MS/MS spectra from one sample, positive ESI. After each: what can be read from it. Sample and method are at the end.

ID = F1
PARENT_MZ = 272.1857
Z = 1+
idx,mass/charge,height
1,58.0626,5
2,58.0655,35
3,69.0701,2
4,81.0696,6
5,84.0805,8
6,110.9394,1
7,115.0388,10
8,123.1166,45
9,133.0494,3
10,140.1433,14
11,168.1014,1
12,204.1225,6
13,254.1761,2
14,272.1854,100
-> Ion C14H26NO4+, likely [M+H]+ of C14H25NO4; structure open. Eluted at 3.5 min.
Possible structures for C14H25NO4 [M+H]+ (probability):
COC(=O)CCC(=O)OC1CC(C)(C)NC(C)(C)C1, p=38%
CC1(C)CC(OC(=O)CCCC(=O)O)CC(C)(C)N1, p=37%
something else, p=25%
Peak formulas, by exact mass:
m/z 272.1854 C14H26NO4+ precursor
m/z 204.1225 C9H18NO4+ (loss of C5H8)
m/z 140.1433 C9H18N+
m/z 133.0494 C5H9O4+
m/z 123.1166 C9H15+
m/z 115.0388 C5H7O3+
m/z 84.0805 C5H10N+
m/z 81.0696 C6H9+
m/z 69.0701 C5H9+
m/z 58.0655 C3H8N+

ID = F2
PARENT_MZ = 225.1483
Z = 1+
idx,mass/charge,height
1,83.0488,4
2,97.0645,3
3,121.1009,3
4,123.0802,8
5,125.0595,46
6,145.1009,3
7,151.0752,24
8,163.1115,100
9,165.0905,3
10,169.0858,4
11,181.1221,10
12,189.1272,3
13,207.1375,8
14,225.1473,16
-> Ion formula C13H21O3+; adduct and structure open. Eluted at 5.0 min.
Peak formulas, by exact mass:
m/z 225.1473 C13H21O3+ precursor
m/z 207.1375 C13H19O2+ (loss of H2O)
m/z 181.1221 C11H17O2+ (loss of C2H4O)
m/z 163.1115 C11H15O+ (loss of C2H6O2)
m/z 151.0752 C9H11O2+ (loss of C4H10O)
m/z 125.0595 C7H9O2+
m/z 123.0802 C8H11O+
m/z 83.0488 C5H7O+

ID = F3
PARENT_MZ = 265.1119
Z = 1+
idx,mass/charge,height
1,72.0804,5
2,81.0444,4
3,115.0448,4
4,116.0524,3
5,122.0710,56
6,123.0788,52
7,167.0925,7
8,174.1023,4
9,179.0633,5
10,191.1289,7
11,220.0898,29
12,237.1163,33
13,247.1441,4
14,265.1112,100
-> Ion formula C12H17N4OS+; adduct and structure open. Eluted at 2.2 min.
Peak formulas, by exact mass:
m/z 265.1112 C12H17N4OS+ precursor
m/z 237.1163 C11H17N4S+ (loss of CO)
m/z 220.0898 C11H14N3S+ (loss of CH3NO)
m/z 191.1289 C10H15N4+ (loss of C2H2OS)
m/z 179.0633 C9H11N2S+ (loss of C3H6N2O)
m/z 174.1023 C10H12N3+ (loss of C2H5NOS)
m/z 167.0925 C7H11N4O+ (loss of C5H6S)
m/z 123.0788 C6H9N3+•
m/z 122.0710 C6H8N3+
m/z 116.0524 C5H10NS+
m/z 81.0444 C4H5N2+
m/z 72.0804 C4H10N+

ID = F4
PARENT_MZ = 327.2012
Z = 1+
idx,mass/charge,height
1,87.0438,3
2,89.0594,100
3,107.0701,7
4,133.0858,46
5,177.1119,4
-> [M+H]+ of C14H30O8: heptaethylene glycol, OCCOCCOCCOCCOCCOCCOCCO. Class: Organooxygen compounds. Eluted at 4.1 min.
Possible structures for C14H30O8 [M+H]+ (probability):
heptaethylene glycol, OCCOCCOCCOCCOCCOCCOCCO, p=91%
something else, p=9%
Peak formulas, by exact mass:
m/z 177.1119 C8H17O4+ (piece *CCOCCOCCOCCO)
m/z 133.0858 C6H13O3+ (piece *CCOCCOCCO)
m/z 107.0701 C4H11O3+ (piece *OCCOCCO)
m/z 89.0594 C4H9O2+ (piece *CCOCCO)

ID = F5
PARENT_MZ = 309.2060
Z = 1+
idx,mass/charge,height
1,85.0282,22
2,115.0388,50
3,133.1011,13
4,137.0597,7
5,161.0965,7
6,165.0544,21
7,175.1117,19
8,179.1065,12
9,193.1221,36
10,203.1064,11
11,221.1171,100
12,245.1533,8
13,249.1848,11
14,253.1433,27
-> Ion formula C18H29O4+; adduct and structure open. Eluted at 0.1 min.
Peak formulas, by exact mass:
m/z 253.1433 C14H21O4+ (loss of C4H8)
m/z 249.1848 C16H25O2+ (loss of C2H4O2)
m/z 245.1533 C16H21O2+ (loss of C2H8O2)
m/z 221.1171 C13H17O3+ (loss of C5H12O)
m/z 193.1221 C12H17O2+
m/z 179.1065 C11H15O2+
m/z 175.1117 C12H15O+
m/z 165.0544 C9H9O3+
m/z 161.0965 C11H13O+
m/z 137.0597 C8H9O2+
m/z 133.1011 C10H13+
m/z 115.0388 C5H7O3+
m/z 85.0282 C4H5O2+

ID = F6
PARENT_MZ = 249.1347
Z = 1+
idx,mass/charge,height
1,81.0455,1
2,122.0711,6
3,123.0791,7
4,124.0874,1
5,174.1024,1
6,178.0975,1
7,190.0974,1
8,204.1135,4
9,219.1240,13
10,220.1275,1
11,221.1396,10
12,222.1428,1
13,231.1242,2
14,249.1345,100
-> Best ion formula, uncertain: C12H17N4O2+. Eluted at 1.1 min.
Peak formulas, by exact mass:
m/z 249.1345 C12H17N4O2+ precursor
m/z 231.1242 C12H15N4O+ (loss of H2O)
m/z 219.1240 C11H15N4O+ (loss of CH2O)
m/z 204.1135 C11H14N3O+ (loss of CH3NO)
m/z 190.0974 C10H12N3O+ (loss of C2H5NO)
m/z 178.0975 C9H12N3O+ (loss of C3H5NO)
m/z 174.1024 C10H12N3+ (loss of C2H5NO2)
m/z 124.0874 C6H10N3+
m/z 123.0791 C6H9N3+•
m/z 122.0711 C6H8N3+
m/z 81.0455 C4H5N2+

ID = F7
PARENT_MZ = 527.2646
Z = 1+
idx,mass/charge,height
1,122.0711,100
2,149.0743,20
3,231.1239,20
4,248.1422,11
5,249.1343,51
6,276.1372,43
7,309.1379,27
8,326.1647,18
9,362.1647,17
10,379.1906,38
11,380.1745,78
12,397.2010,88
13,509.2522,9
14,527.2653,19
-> Ion C23H39N6O6S+, likely [M+H]+ of C23H38N6O6S; structure open. Eluted at 3.7 min.
Possible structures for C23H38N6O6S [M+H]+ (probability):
CC(=C(CCO)SCCNC(=O)CCNC(=O)C(O)C(C)(C)CO)N(C=O)Cc1cnc(C)nc1N (in silico), p=10%
something else, p=90%
Peak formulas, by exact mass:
m/z 527.2653 C23H39N6O6S+ precursor
m/z 509.2522 C23H37N6O5S+ (loss of H2O)
m/z 397.2010 C17H29N6O3S+
m/z 380.1745 C17H26N5O3S+
m/z 362.1647 C17H24N5O2S+
m/z 326.1647 C14H24N5O2S+
m/z 309.1379 C14H21N4O2S+
m/z 249.1343 C12H17N4O2+
m/z 231.1239 C12H15N4O+
m/z 149.0743 C5H13N2OS+
m/z 122.0711 C6H8N3+

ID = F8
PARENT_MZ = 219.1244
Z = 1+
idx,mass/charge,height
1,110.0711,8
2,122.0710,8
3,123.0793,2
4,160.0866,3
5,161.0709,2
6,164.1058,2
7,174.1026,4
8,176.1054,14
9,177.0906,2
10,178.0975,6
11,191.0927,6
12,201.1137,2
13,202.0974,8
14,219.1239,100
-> Best ion formula, uncertain: C11H15N4O+. Another ion of the same compound would help confirm this. Eluted at 0.9 min.
Peak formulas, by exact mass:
m/z 219.1239 C11H15N4O+ precursor
m/z 202.0974 C11H12N3O+ (loss of NH3)
m/z 201.1137 C11H13N4+ (loss of H2O)
m/z 191.0927 C9H11N4O+ (loss of C2H4)
m/z 178.0975 C9H12N3O+ (loss of C2H3N)
m/z 176.1054 C9H12N4+•
m/z 174.1026 C10H12N3+ (loss of CH3NO)
m/z 161.0709 C9H9N2O+ (loss of C2H6N2)
m/z 160.0866 C9H10N3+ (loss of C2H5NO)
m/z 122.0710 C6H8N3+ (loss of C5H7NO)
m/z 110.0711 C5H8N3+

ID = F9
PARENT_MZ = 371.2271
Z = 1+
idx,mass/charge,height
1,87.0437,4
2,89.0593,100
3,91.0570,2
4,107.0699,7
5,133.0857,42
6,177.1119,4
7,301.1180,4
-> [M+H]+ of C16H34O9: Octaethylene glycol, OCCOCCOCCOCCOCCOCCOCCOCCO. Class: Organooxygen compounds. Eluted at 4.9 min.
Possible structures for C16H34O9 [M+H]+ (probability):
Octaethylene glycol, OCCOCCOCCOCCOCCOCCOCCOCCO, p=92%
something else, p=8%
Peak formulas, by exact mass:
m/z 133.0857 C6H13O3+ (piece *CCOCCOCCO)
m/z 107.0699 C4H11O3+ (piece *OCCOCCO)
m/z 89.0593 C4H9O2+ (piece *CCOCCO)
m/z 87.0437 C4H7O2+

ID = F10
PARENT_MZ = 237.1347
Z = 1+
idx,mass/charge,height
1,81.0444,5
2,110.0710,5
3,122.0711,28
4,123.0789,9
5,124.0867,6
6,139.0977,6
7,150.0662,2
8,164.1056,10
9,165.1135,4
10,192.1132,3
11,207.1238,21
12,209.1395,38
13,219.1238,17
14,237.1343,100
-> Ion formula C11H17N4O2+; adduct and structure open. Class: Diazines. Eluted at 0.9 min.
Peak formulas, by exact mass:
m/z 237.1343 C11H17N4O2+ precursor
m/z 219.1238 C11H15N4O+ (loss of H2O)
m/z 209.1395 C10H17N4O+ (loss of CO)
m/z 207.1238 C10H15N4O+ (loss of CH2O)
m/z 192.1132 C10H14N3O+ (loss of CH3NO)
m/z 165.1135 C8H13N4+ (loss of C3H4O2)
m/z 164.1056 C8H12N4+•
m/z 150.0662 C7H8N3O+ (loss of C4H9NO)
m/z 139.0977 C6H11N4+ (loss of C5H6O2)
m/z 124.0867 C6H10N3+
m/z 123.0789 C6H9N3+•
m/z 122.0711 C6H8N3+
m/z 110.0710 C5H8N3+
m/z 81.0444 C4H5N2+

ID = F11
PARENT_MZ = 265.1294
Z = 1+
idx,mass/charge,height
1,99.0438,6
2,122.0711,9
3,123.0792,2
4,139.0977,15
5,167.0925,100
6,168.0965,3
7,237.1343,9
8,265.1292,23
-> Ion formula C12H17N4O3+; adduct and structure open. Eluted at 1.1 min.
Peak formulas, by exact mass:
m/z 265.1292 C12H17N4O3+ precursor
m/z 237.1343 C11H17N4O2+ (loss of CO)
m/z 167.0925 C7H11N4O+ (loss of C5H6O2)
m/z 139.0977 C6H11N4+
m/z 122.0711 C6H8N3+
m/z 99.0438 C5H7O2+

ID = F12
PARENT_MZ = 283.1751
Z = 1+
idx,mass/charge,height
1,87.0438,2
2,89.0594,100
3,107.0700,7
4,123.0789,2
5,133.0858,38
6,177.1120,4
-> C12H26O7, seen as [M+H]+. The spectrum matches Hexaethylene glycol, OCCOCCOCCOCCOCCOCCO (MSI level 2). Compound class: Organooxygen compounds. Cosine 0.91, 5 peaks. Eluted at 3.6 min.
Peak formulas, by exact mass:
m/z 177.1120 C8H17O4+ (piece *CCOCCOCCOCCO)
m/z 133.0858 C6H13O3+ (piece *CCOCCOCCO)
m/z 89.0594 C4H9O2+ (piece *CCOCCO)
m/z 87.0438 C4H7O2+

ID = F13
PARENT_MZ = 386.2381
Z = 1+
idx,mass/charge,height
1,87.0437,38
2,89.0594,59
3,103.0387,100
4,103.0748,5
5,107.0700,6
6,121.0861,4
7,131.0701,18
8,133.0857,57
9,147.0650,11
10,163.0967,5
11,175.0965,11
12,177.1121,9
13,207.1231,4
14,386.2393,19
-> Ion C16H36NO9+, likely [M+NH4]+ of C16H32O9; structure open. Class: Carboxylic acids and derivatives. Eluted at 4.5 min.
Possible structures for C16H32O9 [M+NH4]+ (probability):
CCOC(=O)COCCOCCOCCOCCOCCOCCO, p=47%
COC(=O)CCOCCOCCOCCOCCOCCOCCO, p=4%
OCCOCCOCCOC=COCCOCCOCCOCCO (in silico), p=3%
something else, p=46%
Peak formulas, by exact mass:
m/z 386.2393 C16H36NO9+ precursor
m/z 177.1121 C8H17O4+
m/z 175.0965 C8H15O4+
m/z 163.0967 C7H15O4+
m/z 147.0650 C6H11O4+
m/z 133.0857 C6H13O3+
m/z 131.0701 C6H11O3+
m/z 107.0700 C4H11O3+
m/z 103.0748 C5H11O2+
m/z 103.0387 C4H7O3+
m/z 89.0594 C4H9O2+
m/z 87.0437 C4H7O2+

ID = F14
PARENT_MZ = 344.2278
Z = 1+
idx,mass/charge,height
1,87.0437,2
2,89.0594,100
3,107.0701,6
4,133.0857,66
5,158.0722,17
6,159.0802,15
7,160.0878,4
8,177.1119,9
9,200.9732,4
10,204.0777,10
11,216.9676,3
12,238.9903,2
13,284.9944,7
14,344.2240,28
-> [M+NH4]+ of C14H30O8: heptaethylene glycol, OCCOCCOCCOCCOCCOCCOCCO. Class: Organooxygen compounds. Eluted at 4.4 min.
Possible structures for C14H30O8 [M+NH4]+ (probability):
heptaethylene glycol, OCCOCCOCCOCCOCCOCCOCCO, p=92%
something else, p=8%
Peak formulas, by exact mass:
m/z 344.2240 C14H34NO8+ precursor
m/z 177.1119 C8H17O4+ (piece *CCOCCOCCOCCO)
m/z 159.0802 C11H11O+
m/z 158.0722 C11H10O+•
m/z 133.0857 C6H13O3+ (piece *CCOCCOCCO)
m/z 107.0701 C4H11O3+ (piece *OCCOCCO)
m/z 89.0594 C4H9O2+ (piece *CCOCCO)

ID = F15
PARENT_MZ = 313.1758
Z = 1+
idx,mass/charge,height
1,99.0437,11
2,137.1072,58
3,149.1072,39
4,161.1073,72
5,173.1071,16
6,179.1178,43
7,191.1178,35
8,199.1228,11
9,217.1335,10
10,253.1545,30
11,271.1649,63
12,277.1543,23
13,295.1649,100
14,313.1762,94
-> Ion C15H25N2O5+, likely [M+H]+ of C15H24N2O5; structure open. Class: Benzene and substituted derivatives. Eluted at 3.4 min.
Possible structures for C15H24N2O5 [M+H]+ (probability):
CC(=O)Nc1cc(C)c(C)cc1NCC(O)C(O)C(O)CO (in silico), p=21%
something else, p=79%
Peak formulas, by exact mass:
m/z 313.1762 C15H25N2O5+ precursor
m/z 295.1649 C15H23N2O4+ (loss of H2O)
m/z 277.1543 C15H21N2O3+ (loss of 2 H2O)
m/z 271.1649 C13H23N2O4+ (loss of C2H2O)
m/z 253.1545 C13H21N2O3+ (loss of C2H4O2)
m/z 217.1335 C13H17N2O+ (loss of C2H8O4)
m/z 199.1228 C13H15N2+
m/z 191.1178 C11H15N2O+
m/z 179.1178 C10H15N2O+
m/z 161.1073 C10H13N2+
m/z 149.1072 C9H13N2+
m/z 137.1072 C8H13N2+
m/z 99.0437 C5H7O2+

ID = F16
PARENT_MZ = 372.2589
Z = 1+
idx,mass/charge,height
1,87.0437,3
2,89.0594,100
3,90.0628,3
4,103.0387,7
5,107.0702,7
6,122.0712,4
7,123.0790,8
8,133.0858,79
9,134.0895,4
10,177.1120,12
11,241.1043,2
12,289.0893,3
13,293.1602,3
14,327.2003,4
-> Ion C16H38NO8+, likely [M+NH4]+ of C16H34O8; structure open. Class: Organooxygen compounds. Eluted at 4.5 min.
Possible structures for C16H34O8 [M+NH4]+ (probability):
CCOCCOCCOCCOCCOCCOCCOCCO, p=30%
something else, p=70%
Peak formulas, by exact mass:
m/z 177.1120 C8H17O4+
m/z 133.0858 C6H13O3+
m/z 107.0702 C4H11O3+
m/z 103.0387 C4H7O3+
m/z 89.0594 C4H9O2+

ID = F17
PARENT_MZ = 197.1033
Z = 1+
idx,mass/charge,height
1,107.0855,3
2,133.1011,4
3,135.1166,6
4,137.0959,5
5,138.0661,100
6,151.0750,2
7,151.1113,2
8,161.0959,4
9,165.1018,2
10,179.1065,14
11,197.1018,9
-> Ion C8H13N4O2+, likely [M+H]+ of C8H12N4O2; structure open. Class: Carboxylic acids and derivatives. Eluted at 1.0 min.
Peak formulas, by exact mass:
m/z 197.1018 C8H13N4O2+ precursor
m/z 138.0661 C6H8N3O+ (loss of C2H5NO)

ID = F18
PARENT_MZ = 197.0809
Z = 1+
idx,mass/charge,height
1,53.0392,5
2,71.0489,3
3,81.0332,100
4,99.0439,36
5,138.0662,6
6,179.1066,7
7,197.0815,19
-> Ion formula C10H13O4+; adduct and structure open. Eluted at 2.0 min.
Peak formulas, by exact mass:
m/z 197.0815 C10H13O4+ precursor
m/z 99.0439 C5H7O2+ (loss of C5H6O2)
m/z 81.0332 C5H5O+
m/z 53.0392 C4H5+

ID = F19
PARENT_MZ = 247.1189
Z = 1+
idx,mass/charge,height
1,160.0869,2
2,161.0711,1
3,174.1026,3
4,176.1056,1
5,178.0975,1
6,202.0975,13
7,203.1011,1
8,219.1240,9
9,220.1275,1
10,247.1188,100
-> Ion formula C12H15N4O2+; adduct and structure open. Eluted at 1.1 min.
Peak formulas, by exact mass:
m/z 247.1188 C12H15N4O2+ precursor
m/z 219.1240 C11H15N4O+ (loss of CO)
m/z 202.0975 C11H12N3O+ (loss of CH3NO)
m/z 178.0975 C9H12N3O+ (loss of C3H3NO)
m/z 174.1026 C10H12N3+ (loss of C2H3NO2)
m/z 161.0711 C9H9N2O+ (loss of C3H6N2O)
m/z 160.0869 C9H10N3+ (loss of C3H5NO2)

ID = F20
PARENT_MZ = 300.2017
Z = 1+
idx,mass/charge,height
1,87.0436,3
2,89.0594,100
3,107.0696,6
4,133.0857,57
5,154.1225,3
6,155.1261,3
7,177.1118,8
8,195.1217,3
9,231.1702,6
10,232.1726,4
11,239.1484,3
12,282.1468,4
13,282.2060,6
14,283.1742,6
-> [M+NH4]+ of C12H26O7: Hexaethylene glycol, OCCOCCOCCOCCOCCOCCO. Class: Organooxygen compounds. Eluted at 3.7 min.
Possible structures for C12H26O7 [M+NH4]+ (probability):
Hexaethylene glycol, OCCOCCOCCOCCOCCOCCO, p=92%
something else, p=8%
Peak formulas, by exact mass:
m/z 283.1742 C12H27O7+ (loss of NH3)
m/z 133.0857 C6H13O3+ (piece *CCOCCOCCO)
m/z 107.0696 C4H11O3+ (piece *OCCOCCO)
m/z 89.0594 C4H9O2+ (piece *CCOCCO)

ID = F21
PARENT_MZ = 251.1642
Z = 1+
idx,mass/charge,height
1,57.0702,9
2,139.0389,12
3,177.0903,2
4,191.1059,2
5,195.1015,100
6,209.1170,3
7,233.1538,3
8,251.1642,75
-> Ion formula C15H23O3+; adduct and structure open. Class: Benzene and substituted derivatives. Eluted at 0.6 min.
Peak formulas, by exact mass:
m/z 251.1642 C15H23O3+ precursor
m/z 195.1015 C11H15O3+ (loss of C4H8)
m/z 139.0389 C7H7O3+
m/z 57.0702 C4H9+

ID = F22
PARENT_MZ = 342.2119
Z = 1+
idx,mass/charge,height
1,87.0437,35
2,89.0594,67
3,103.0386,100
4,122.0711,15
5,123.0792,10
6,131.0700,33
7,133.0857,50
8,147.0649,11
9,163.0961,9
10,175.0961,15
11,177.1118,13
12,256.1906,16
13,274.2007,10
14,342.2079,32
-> Ion C14H32NO8+, likely [M+NH4]+ of C14H28O8; structure open. Eluted at 3.8 min.
Possible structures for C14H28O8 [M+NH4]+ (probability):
CCOC(=O)COCCOCCOCCOCCOCCO, p=50%
something else, p=50%
Peak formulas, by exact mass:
m/z 342.2079 C14H32NO8+ precursor
m/z 177.1118 C8H17O4+
m/z 175.0961 C8H15O4+
m/z 163.0961 C7H15O4+
m/z 147.0649 C6H11O4+
m/z 133.0857 C6H13O3+
m/z 131.0700 C6H11O3+
m/z 103.0386 C4H7O3+
m/z 89.0594 C4H9O2+
m/z 87.0437 C4H7O2+

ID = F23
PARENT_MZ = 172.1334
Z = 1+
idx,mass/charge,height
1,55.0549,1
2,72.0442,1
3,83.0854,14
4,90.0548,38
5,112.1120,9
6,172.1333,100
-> Ion C9H18NO2+, likely [M+H]+ of C9H17NO2; structure open. Class: Carboxylic acids and derivatives. Eluted at 1.3 min.
Possible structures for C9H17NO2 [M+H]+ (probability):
3-(cyclohexylamino)propanoic acid, O=C(O)CCNC1CCCCC1, p=41%
something else, p=59%
Peak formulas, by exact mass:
m/z 172.1333 C9H18NO2+ precursor
m/z 112.1120 C7H14N+ (loss of C2H4O2)
m/z 90.0548 C3H8NO2+ (loss of C6H10)
m/z 83.0854 C6H11+ (loss of C3H7NO2)

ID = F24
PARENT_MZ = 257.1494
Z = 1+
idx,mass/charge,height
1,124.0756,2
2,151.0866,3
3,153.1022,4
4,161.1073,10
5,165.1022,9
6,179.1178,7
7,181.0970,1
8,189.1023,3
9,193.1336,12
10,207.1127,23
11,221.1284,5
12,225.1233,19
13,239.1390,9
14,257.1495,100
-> Ion C12H21N2O4+, likely [M+H]+ of C12H20N2O4; structure open. Eluted at 4.8 min.
Peak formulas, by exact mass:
m/z 257.1495 C12H21N2O4+ precursor
m/z 239.1390 C12H19N2O3+ (loss of H2O)
m/z 225.1233 C11H17N2O3+ (loss of CH4O)
m/z 221.1284 C12H17N2O2+ (loss of 2 H2O)
m/z 207.1127 C11H15N2O2+ (loss of CH6O2)
m/z 193.1336 C11H17N2O+ (loss of CH2O2 + H2O)
m/z 189.1023 C11H13N2O+ (loss of CH8O3)
m/z 181.0970 C9H13N2O2+ (loss of C3H8O2)
m/z 179.1178 C10H15N2O+ (loss of C2H6O3)
m/z 165.1022 C9H13N2O+ (loss of C3H8O3)
m/z 161.1073 C10H13N2+ (loss of C2H8O4)
m/z 153.1022 C8H13N2O+
m/z 151.0866 C8H11N2O+
m/z 124.0756 C7H10NO+

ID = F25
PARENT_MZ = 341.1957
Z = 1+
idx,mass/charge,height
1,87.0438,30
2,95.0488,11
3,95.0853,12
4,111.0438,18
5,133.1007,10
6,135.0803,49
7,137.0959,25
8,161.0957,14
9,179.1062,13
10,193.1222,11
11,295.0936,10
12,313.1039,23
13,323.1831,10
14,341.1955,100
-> Ion formula C18H29O6+; adduct and structure open. Eluted at 3.5 min.
Peak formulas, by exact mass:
m/z 341.1955 C18H29O6+ precursor
m/z 193.1222 C12H17O2+
m/z 179.1062 C11H15O2+
m/z 161.0957 C11H13O+
m/z 137.0959 C9H13O+
m/z 135.0803 C9H11O+
m/z 133.1007 C10H13+
m/z 111.0438 C6H7O2+
m/z 95.0853 C7H11+
m/z 95.0488 C6H7O+
m/z 87.0438 C4H7O2+

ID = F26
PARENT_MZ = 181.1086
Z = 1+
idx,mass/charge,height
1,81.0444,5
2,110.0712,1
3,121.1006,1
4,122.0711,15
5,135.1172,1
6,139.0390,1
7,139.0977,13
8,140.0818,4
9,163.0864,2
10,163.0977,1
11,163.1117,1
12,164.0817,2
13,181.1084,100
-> Ion formula C8H13N4O+; adduct and structure open. Class: Diazines. Eluted at 0.9 min.
Peak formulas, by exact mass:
m/z 181.1084 C8H13N4O+ precursor
m/z 164.0817 C8H10N3O+ (loss of NH3)
m/z 163.0977 C8H11N4+ (loss of H2O)
m/z 140.0818 C6H10N3O+ (loss of C2H3N)
m/z 139.0977 C6H11N4+ (loss of C2H2O)
m/z 122.0711 C6H8N3+ (loss of C2H5NO)
m/z 110.0712 C5H8N3+ (loss of C3H5NO)
m/z 81.0444 C4H5N2+

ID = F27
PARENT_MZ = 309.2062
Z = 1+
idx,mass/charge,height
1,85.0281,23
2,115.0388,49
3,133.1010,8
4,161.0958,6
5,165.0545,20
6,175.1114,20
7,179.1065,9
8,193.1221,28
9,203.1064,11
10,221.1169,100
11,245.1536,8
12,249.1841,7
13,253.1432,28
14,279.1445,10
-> Ion formula C18H29O4+; adduct and structure open. Eluted at 1.0 min.
Peak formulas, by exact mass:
m/z 253.1432 C14H21O4+ (loss of C4H8)
m/z 249.1841 C16H25O2+ (loss of C2H4O2)
m/z 245.1536 C16H21O2+ (loss of C2H8O2)
m/z 221.1169 C13H17O3+ (loss of C5H12O)
m/z 193.1221 C12H17O2+
m/z 179.1065 C11H15O2+
m/z 175.1114 C12H15O+
m/z 165.0545 C9H9O3+
m/z 161.0958 C11H13O+
m/z 133.1010 C10H13+
m/z 115.0388 C5H7O3+
m/z 85.0281 C4H5O2+

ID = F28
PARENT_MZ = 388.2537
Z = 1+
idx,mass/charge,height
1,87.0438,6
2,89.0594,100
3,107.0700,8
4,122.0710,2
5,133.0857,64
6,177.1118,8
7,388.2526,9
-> [M+NH4]+ of C16H34O9: Octaethylene glycol, OCCOCCOCCOCCOCCOCCOCCOCCO. Class: Organooxygen compounds. Eluted at 4.7 min.
Possible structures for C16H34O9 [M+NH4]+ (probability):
Octaethylene glycol, OCCOCCOCCOCCOCCOCCOCCOCCO, p=91%
something else, p=9%
Peak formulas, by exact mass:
m/z 388.2526 C16H38NO9+ precursor
m/z 177.1118 C8H17O4+ (piece *CCOCCOCCOCCO)
m/z 133.0857 C6H13O3+ (piece *CCOCCOCCO)
m/z 107.0700 C4H11O3+ (piece *OCCOCCO)
m/z 89.0594 C4H9O2+ (piece *CCOCCO)
m/z 87.0438 C4H7O2+

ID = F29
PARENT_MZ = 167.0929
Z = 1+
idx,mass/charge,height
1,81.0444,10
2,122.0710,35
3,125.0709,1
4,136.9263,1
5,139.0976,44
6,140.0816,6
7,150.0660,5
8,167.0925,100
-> Ion formula C7H11N4O+; adduct and structure open. Eluted at 1.0 min.
Peak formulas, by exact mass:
m/z 167.0925 C7H11N4O+ precursor
m/z 150.0660 C7H8N3O+ (loss of NH3)
m/z 140.0816 C6H10N3O+ (loss of HCN)
m/z 139.0976 C6H11N4+ (loss of CO)
m/z 122.0710 C6H8N3+ (loss of CH3NO)
m/z 81.0444 C4H5N2+ (loss of C3H6N2O)

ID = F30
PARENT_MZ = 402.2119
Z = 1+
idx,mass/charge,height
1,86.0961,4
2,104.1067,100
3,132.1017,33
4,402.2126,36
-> Formula only (level 4): ion C19H32NO8+; adduct uncertain. Eluted at 4.2 min.

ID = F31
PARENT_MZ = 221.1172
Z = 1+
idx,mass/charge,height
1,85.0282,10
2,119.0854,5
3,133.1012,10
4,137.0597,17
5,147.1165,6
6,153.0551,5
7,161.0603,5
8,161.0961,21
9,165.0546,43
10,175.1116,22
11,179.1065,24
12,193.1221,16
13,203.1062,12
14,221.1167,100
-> Ion formula C13H17O3+; adduct and structure open. Eluted at 0.6 min.
Peak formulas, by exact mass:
m/z 221.1167 C13H17O3+ precursor
m/z 203.1062 C13H15O2+ (loss of H2O)
m/z 193.1221 C12H17O2+ (loss of CO)
m/z 179.1065 C11H15O2+ (loss of C2H2O)
m/z 175.1116 C12H15O+ (loss of CH2O2)
m/z 165.0546 C9H9O3+ (loss of C4H8)
m/z 161.0961 C11H13O+ (loss of C2H4O2)
m/z 161.0603 C10H9O2+ (loss of C3H8O)
m/z 153.0551 C8H9O3+ (loss of C5H8)
m/z 147.1165 C11H15+ (loss of C2H2O3)
m/z 137.0597 C8H9O2+ (loss of C5H8O)
m/z 133.1012 C10H13+ (loss of C3H4O3)
m/z 119.0854 C9H11+
m/z 85.0282 C4H5O2+

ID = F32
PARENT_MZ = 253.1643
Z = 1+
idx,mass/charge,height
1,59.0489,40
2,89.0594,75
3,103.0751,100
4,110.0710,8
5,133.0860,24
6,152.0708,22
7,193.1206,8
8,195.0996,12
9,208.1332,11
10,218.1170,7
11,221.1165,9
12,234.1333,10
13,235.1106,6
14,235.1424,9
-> Ion C11H25O6+, likely [M+H]+ of C11H24O6; structure open. Eluted at 4.4 min.
Possible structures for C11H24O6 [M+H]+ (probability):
2,5,8,11,14-Pentaoxahexadecan-16-ol, COCCOCCOCCOCCOCCO, p=31%
COCCOCCOCOCCOCCOC, p=11%
something else, p=58%
Peak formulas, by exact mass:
m/z 133.0860 C6H13O3+
m/z 103.0751 C5H11O2+
m/z 89.0594 C4H9O2+
m/z 59.0489 C3H7O+

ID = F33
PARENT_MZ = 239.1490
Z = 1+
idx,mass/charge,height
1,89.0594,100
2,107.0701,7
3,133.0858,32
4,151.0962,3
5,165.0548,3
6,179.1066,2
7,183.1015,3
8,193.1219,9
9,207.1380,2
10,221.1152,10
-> Ion formula C10H23O6+; adduct and structure open. Class: Organooxygen compounds. Possibly formed in the source. Eluted at 2.4 min.
Peak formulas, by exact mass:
m/z 133.0858 C6H13O3+
m/z 107.0701 C4H11O3+
m/z 89.0594 C4H9O2+

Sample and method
Sample origin: Ostreopsis
Acquired on: LTQ Orbitrap Elite
Preparation in this study: Culture supernatant extracted by solid phase extraction on PPL at pH 2 or pH 8, eluted with methanol; LC-MS/MS on LTQ Orbitrap Elite, HCD 25 fragmentation in some runs.
Sample: material: culture supernatant; extract: PPL solid phase extraction at pH 8
Title: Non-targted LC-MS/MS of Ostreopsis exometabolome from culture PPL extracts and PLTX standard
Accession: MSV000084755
